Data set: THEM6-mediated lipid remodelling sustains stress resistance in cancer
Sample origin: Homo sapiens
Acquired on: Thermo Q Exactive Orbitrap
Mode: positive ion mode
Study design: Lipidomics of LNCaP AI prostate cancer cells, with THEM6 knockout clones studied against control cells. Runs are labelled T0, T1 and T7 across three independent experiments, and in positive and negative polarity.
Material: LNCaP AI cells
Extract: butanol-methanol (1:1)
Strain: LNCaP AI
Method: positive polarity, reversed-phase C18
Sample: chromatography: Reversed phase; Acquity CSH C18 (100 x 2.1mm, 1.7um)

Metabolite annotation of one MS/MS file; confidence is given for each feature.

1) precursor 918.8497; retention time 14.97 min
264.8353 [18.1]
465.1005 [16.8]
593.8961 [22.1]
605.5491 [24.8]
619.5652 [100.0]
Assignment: Assigned ions: 619.5652 C40H75O4+, 605.5491 C39H73O4+. C58H112NO6+; most likely C58H108O6 as [M+NH4]+. No structure assigned. Likely class: Glycerolipids. (p = 0.97)

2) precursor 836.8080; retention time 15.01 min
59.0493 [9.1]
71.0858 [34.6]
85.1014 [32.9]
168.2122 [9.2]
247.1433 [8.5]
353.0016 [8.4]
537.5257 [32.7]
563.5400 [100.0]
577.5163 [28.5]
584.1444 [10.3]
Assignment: Assigned ions: 563.5400 C37H71O3+, 85.1014 C6H13+, 71.0858 C5H11+. C53H106NO5+; most likely C53H102O5 as [M+NH4]+. No structure assigned. Likely class: Glycerolipids. (p = 0.93)

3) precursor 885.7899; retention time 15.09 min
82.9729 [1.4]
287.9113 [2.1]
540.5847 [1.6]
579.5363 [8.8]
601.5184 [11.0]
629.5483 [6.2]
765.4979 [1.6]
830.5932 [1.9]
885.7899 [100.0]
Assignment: Main product ions: 601.5184 C37H70NaO4+, 579.5363 C37H71O4+. Tentative composition C55H106NaO6+.

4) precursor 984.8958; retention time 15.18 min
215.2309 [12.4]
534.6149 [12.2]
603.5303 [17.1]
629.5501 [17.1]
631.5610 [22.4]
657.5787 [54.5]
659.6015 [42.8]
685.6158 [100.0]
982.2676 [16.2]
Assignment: [M+NH4]+ of TG 60:4, C63H114O6 (rule-based lipid annotation). Sum composition; the individual chains are not resolved.

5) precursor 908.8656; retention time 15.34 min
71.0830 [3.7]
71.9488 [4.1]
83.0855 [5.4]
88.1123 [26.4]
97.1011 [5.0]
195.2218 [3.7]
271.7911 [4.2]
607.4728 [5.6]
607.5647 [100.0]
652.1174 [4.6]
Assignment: Main product ions: 607.5647 C39H75O4+, 97.1011 C7H13+, 83.0855 C6H11+. Composition C57H114NO6+; not identified further. Likely class: Glycerolipids. (p = 1.00)

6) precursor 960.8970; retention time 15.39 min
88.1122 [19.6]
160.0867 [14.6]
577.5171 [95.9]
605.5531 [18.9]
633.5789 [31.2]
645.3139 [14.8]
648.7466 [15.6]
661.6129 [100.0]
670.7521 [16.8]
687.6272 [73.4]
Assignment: Composition C61H118NO6+; not identified further. Likely class: Glycerolipids. (p = 1.00)

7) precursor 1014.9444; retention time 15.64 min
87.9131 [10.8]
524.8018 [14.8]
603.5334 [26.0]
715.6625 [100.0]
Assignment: C65H124NO6+; most likely C65H120O6 as [M+NH4]+. No structure assigned. Likely class: Glycerolipids. (p = 0.95)
